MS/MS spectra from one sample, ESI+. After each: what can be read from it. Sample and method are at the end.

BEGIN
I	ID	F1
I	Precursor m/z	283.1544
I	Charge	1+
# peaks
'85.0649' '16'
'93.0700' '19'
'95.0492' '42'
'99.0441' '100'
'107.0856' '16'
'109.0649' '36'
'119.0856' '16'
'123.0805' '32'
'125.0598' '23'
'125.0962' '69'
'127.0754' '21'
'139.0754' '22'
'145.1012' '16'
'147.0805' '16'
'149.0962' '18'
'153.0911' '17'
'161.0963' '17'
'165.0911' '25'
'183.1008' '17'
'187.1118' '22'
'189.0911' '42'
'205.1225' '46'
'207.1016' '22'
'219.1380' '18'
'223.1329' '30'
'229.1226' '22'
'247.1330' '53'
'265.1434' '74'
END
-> Unknown. RT = 234 s

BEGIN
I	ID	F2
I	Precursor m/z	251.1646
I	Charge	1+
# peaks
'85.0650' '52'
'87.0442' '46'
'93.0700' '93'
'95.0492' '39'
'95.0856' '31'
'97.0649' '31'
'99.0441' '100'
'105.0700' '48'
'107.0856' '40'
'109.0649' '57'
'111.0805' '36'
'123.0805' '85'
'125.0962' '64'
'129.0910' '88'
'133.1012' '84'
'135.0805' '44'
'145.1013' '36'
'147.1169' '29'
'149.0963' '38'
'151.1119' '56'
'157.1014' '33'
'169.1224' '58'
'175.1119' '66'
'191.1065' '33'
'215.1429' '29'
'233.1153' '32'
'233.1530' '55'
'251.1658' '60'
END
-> Composition C15H23O3+; not identified further. RT = 235 s.
Fragment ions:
m/z 251.1658 C15H23O3+ precursor
m/z 233.1530 C15H21O2+
m/z 215.1429 C15H19O+
m/z 191.1065 C12H15O2+
m/z 175.1119 C12H15O+
m/z 169.1224 C10H17O2+
m/z 157.1014 C12H13+
m/z 151.1119 C10H15O+
m/z 147.1169 C11H15+
m/z 145.1013 C11H13+
m/z 129.0910 C7H13O2+
m/z 125.0962 C8H13O+
m/z 111.0805 C7H11O+
m/z 109.0649 C7H9O+
m/z 107.0856 C8H11+
m/z 105.0700 C8H9+
m/z 99.0441 C5H7O2+
m/z 97.0649 C6H9O+
m/z 95.0856 C7H11+
m/z 95.0492 C6H7O+
m/z 93.0700 C7H9+
m/z 87.0442 C4H7O2+
m/z 85.0650 C5H9O+

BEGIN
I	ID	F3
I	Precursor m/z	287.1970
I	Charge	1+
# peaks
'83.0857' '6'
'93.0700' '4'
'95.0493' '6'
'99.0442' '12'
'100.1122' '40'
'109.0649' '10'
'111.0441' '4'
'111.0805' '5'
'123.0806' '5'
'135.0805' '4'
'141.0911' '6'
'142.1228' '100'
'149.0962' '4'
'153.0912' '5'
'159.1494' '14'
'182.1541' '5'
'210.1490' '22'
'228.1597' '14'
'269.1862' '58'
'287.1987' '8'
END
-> Ion C14H27N2O4+, likely [M+H]+ of C14H26N2O4; structure open. Class: Fatty Acyls. RT = 236 s.
Possible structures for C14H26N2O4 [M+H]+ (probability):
CC(=O)NCCCCCCNC(=O)CCCCC(=O)O (in silico) (0.17)
other (0.83)
Fragment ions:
m/z 287.1987 C14H27N2O4+ precursor
m/z 269.1862 C14H25N2O3+
m/z 228.1597 C12H22NO3+
m/z 210.1490 C12H20NO2+
m/z 182.1541 C11H20NO+
m/z 159.1494 C8H19N2O+
m/z 153.0912 C9H13O2+
m/z 142.1228 C8H16NO+
m/z 141.0911 C8H13O2+
m/z 111.0805 C7H11O+
m/z 111.0441 C6H7O2+
m/z 109.0649 C7H9O+
m/z 100.1122 C6H14N+
m/z 99.0442 C5H7O2+
m/z 95.0493 C6H7O+
m/z 93.0700 C7H9+
m/z 83.0857 C6H11+

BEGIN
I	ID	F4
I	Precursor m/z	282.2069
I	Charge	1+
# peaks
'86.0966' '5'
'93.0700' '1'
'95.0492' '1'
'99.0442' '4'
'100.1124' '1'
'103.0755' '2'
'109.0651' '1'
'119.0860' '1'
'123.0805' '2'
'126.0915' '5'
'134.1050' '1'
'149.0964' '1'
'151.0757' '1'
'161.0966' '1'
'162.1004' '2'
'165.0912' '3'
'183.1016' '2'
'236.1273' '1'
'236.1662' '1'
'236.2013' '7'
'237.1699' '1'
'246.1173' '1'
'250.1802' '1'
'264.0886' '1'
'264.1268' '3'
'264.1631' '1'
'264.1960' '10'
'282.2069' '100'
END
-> Composition C16H28NO3+; not identified further. RT = 238 s.
Fragment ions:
m/z 282.2069 C16H28NO3+ precursor
m/z 264.1960 C16H26NO2+
m/z 250.1802 C15H24NO2+
m/z 236.2013 C15H26NO+
m/z 183.1016 C10H15O3+
m/z 165.0912 C10H13O2+
m/z 151.0757 C9H11O2+
m/z 126.0915 C7H12NO+
m/z 119.0860 C9H11+
m/z 109.0651 C7H9O+
m/z 103.0755 C5H11O2+
m/z 100.1124 C6H14N+
m/z 99.0442 C5H7O2+
m/z 95.0492 C6H7O+
m/z 93.0700 C7H9+
m/z 86.0966 C5H12N+

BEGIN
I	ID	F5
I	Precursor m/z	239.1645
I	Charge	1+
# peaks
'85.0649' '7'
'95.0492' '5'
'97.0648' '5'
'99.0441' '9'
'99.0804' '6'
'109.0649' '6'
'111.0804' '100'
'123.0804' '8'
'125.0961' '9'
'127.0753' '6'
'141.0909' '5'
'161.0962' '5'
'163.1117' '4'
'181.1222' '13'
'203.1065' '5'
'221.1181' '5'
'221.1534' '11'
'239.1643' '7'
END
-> Composition C14H23O3+; not identified further. May be an in-source fragment. RT = 238 s.
Fragment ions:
m/z 239.1643 C14H23O3+ precursor
m/z 221.1534 C14H21O2+
m/z 181.1222 C11H17O2+
m/z 163.1117 C11H15O+
m/z 161.0962 C11H13O+
m/z 141.0909 C8H13O2+
m/z 127.0753 C7H11O2+
m/z 125.0961 C8H13O+
m/z 111.0804 C7H11O+
m/z 109.0649 C7H9O+
m/z 99.0804 C6H11O+
m/z 99.0441 C5H7O2+
m/z 97.0648 C6H9O+
m/z 95.0492 C6H7O+
m/z 85.0649 C5H9O+

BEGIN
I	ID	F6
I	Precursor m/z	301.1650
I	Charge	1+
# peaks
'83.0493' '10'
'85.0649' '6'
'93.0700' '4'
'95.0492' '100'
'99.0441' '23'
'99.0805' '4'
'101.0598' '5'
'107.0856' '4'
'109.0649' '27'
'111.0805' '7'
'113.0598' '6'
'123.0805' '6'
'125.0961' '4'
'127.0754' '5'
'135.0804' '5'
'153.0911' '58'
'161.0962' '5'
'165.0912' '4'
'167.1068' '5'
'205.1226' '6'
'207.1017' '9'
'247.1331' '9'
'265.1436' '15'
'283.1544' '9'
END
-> Ion C15H25O6+, likely [M+H]+ of C15H24O6; structure open. RT = 241 s.
Fragment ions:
m/z 283.1544 C15H23O5+
m/z 265.1436 C15H21O4+
m/z 247.1331 C15H19O3+
m/z 207.1017 C12H15O3+
m/z 205.1226 C13H17O2+
m/z 167.1068 C10H15O2+
m/z 165.0912 C10H13O2+
m/z 161.0962 C11H13O+
m/z 153.0911 C9H13O2+
m/z 127.0754 C7H11O2+
m/z 125.0961 C8H13O+
m/z 113.0598 C6H9O2+
m/z 111.0805 C7H11O+
m/z 109.0649 C7H9O+
m/z 107.0856 C8H11+
m/z 101.0598 C5H9O2+
m/z 99.0805 C6H11O+
m/z 99.0441 C5H7O2+
m/z 95.0492 C6H7O+
m/z 93.0700 C7H9+
m/z 85.0649 C5H9O+
m/z 83.0493 C5H7O+

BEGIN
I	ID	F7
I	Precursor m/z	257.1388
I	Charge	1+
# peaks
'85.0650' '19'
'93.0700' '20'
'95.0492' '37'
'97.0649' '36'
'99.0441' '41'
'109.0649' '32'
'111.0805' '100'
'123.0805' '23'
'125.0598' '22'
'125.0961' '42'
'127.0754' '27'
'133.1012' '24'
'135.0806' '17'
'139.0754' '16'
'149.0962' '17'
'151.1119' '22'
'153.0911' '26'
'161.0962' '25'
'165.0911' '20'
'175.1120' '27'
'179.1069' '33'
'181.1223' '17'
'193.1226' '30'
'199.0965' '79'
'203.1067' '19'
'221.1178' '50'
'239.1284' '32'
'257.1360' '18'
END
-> Composition C13H21O5+; not identified further. Another ion of the same compound would help confirm this. RT = 242 s.
Fragment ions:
m/z 257.1360 C13H21O5+ precursor
m/z 239.1284 C13H19O4+
m/z 221.1178 C13H17O3+
m/z 203.1067 C13H15O2+
m/z 199.0965 C10H15O4+
m/z 193.1226 C12H17O2+
m/z 181.1223 C11H17O2+
m/z 179.1069 C11H15O2+
m/z 175.1120 C12H15O+
m/z 165.0911 C10H13O2+
m/z 161.0962 C11H13O+
m/z 153.0911 C9H13O2+
m/z 151.1119 C10H15O+
m/z 139.0754 C8H11O2+
m/z 127.0754 C7H11O2+
m/z 125.0961 C8H13O+
m/z 125.0598 C7H9O2+
m/z 111.0805 C7H11O+
m/z 109.0649 C7H9O+
m/z 99.0441 C5H7O2+
m/z 97.0649 C6H9O+
m/z 95.0492 C6H7O+
m/z 93.0700 C7H9+
m/z 85.0650 C5H9O+

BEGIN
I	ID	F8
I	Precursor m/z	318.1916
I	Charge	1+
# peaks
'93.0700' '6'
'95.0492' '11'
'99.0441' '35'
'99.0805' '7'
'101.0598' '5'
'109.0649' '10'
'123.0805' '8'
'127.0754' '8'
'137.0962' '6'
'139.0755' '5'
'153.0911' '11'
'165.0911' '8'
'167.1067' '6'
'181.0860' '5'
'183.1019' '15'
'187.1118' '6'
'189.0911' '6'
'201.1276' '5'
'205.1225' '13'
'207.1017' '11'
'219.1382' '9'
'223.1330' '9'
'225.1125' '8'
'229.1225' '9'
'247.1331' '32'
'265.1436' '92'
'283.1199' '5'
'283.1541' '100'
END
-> Composition C15H28NO6+; not identified further. RT = 243 s.
Fragment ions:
m/z 283.1541 C15H23O5+
m/z 265.1436 C15H21O4+
m/z 247.1331 C15H19O3+
m/z 229.1225 C15H17O2+
m/z 225.1125 C12H17O4+
m/z 223.1330 C13H19O3+
m/z 219.1382 C14H19O2+
m/z 207.1017 C12H15O3+
m/z 205.1225 C13H17O2+
m/z 201.1276 C14H17O+
m/z 189.0911 C12H13O2+
m/z 187.1118 C13H15O+
m/z 183.1019 C10H15O3+
m/z 167.1067 C10H15O2+
m/z 165.0911 C10H13O2+
m/z 153.0911 C9H13O2+
m/z 139.0755 C8H11O2+
m/z 137.0962 C9H13O+
m/z 127.0754 C7H11O2+
m/z 109.0649 C7H9O+
m/z 101.0598 C5H9O2+
m/z 99.0805 C6H11O+
m/z 99.0441 C5H7O2+
m/z 95.0492 C6H7O+
m/z 93.0700 C7H9+

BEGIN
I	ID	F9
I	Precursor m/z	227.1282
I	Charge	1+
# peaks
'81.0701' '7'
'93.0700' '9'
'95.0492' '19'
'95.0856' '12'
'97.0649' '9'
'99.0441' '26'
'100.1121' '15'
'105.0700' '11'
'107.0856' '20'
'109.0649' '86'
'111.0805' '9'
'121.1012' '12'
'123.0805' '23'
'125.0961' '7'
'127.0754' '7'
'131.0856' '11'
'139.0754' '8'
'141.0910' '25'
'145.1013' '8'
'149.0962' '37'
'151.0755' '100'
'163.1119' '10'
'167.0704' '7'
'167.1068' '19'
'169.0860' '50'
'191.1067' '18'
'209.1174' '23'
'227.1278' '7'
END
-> Composition C12H19O4+; not identified further. RT = 243 s.
Fragment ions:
m/z 227.1278 C12H19O4+ precursor
m/z 209.1174 C12H17O3+
m/z 191.1067 C12H15O2+
m/z 169.0860 C9H13O3+
m/z 167.1068 C10H15O2+
m/z 167.0704 C9H11O3+
m/z 163.1119 C11H15O+
m/z 151.0755 C9H11O2+
m/z 145.1013 C11H13+
m/z 141.0910 C8H13O2+
m/z 139.0754 C8H11O2+
m/z 131.0856 C10H11+
m/z 127.0754 C7H11O2+
m/z 125.0961 C8H13O+
m/z 111.0805 C7H11O+
m/z 109.0649 C7H9O+
m/z 107.0856 C8H11+
m/z 105.0700 C8H9+
m/z 99.0441 C5H7O2+
m/z 97.0649 C6H9O+
m/z 95.0856 C7H11+
m/z 95.0492 C6H7O+
m/z 93.0700 C7H9+
m/z 81.0701 C6H9+

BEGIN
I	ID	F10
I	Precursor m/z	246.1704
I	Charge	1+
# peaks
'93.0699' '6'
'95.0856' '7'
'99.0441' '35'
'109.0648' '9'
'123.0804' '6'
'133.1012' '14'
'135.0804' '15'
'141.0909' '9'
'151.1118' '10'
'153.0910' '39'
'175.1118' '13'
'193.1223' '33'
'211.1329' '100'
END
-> Composition C12H24NO4+; not identified further. RT = 244 s.
Fragment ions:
m/z 211.1329 C12H19O3+
m/z 193.1223 C12H17O2+
m/z 175.1118 C12H15O+
m/z 153.0910 C9H13O2+
m/z 151.1118 C10H15O+
m/z 141.0909 C8H13O2+
m/z 109.0648 C7H9O+
m/z 99.0441 C5H7O2+
m/z 95.0856 C7H11+
m/z 93.0699 C7H9+

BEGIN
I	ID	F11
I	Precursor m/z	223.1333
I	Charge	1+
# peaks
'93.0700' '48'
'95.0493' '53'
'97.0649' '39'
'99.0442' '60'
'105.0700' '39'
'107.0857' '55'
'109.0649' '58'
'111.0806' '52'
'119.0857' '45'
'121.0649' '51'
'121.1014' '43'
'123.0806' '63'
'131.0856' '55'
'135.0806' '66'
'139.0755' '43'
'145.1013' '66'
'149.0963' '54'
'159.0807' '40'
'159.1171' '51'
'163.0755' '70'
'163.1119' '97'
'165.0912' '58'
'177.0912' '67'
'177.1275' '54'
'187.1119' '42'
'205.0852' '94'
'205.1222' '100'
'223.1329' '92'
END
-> Composition C13H19O3+; not identified further. RT = 244 s.
Fragment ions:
m/z 223.1329 C13H19O3+ precursor
m/z 205.1222 C13H17O2+
m/z 187.1119 C13H15O+
m/z 177.1275 C12H17O+
m/z 177.0912 C11H13O2+
m/z 165.0912 C10H13O2+
m/z 163.1119 C11H15O+
m/z 163.0755 C10H11O2+
m/z 159.1171 C12H15+
m/z 159.0807 C11H11O+
m/z 145.1013 C11H13+
m/z 139.0755 C8H11O2+
m/z 131.0856 C10H11+
m/z 121.0649 C8H9O+
m/z 119.0857 C9H11+
m/z 111.0806 C7H11O+
m/z 109.0649 C7H9O+
m/z 107.0857 C8H11+
m/z 105.0700 C8H9+
m/z 99.0442 C5H7O2+
m/z 97.0649 C6H9O+
m/z 95.0493 C6H7O+
m/z 93.0700 C7H9+

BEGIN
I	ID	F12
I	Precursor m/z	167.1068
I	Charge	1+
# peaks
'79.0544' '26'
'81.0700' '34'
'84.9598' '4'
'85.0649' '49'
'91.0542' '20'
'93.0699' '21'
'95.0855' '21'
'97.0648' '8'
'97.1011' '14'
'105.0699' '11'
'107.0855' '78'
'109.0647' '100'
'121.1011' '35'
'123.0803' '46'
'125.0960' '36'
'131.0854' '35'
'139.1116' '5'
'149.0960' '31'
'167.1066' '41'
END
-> Composition C10H15O2+; not identified further. RT = 245 s.
Fragment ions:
m/z 167.1066 C10H15O2+ precursor
m/z 139.1116 C9H15O+
m/z 131.0854 C10H11+
m/z 125.0960 C8H13O+
m/z 109.0647 C7H9O+
m/z 107.0855 C8H11+
m/z 105.0699 C8H9+
m/z 97.1011 C7H13+
m/z 97.0648 C6H9O+
m/z 95.0855 C7H11+
m/z 93.0699 C7H9+
m/z 91.0542 C7H7+
m/z 85.0649 C5H9O+
m/z 81.0700 C6H9+
m/z 79.0544 C6H7+

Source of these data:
Source given for the study: environmental samples
Mass spectrometer: Q Exactive
Preparation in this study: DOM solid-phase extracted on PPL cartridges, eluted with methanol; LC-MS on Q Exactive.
Setting: water depth 2 m
Material: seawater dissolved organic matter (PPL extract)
Extract: PPL solid-phase extraction, methanol
Dataset: DOM - Patagonia Fjord
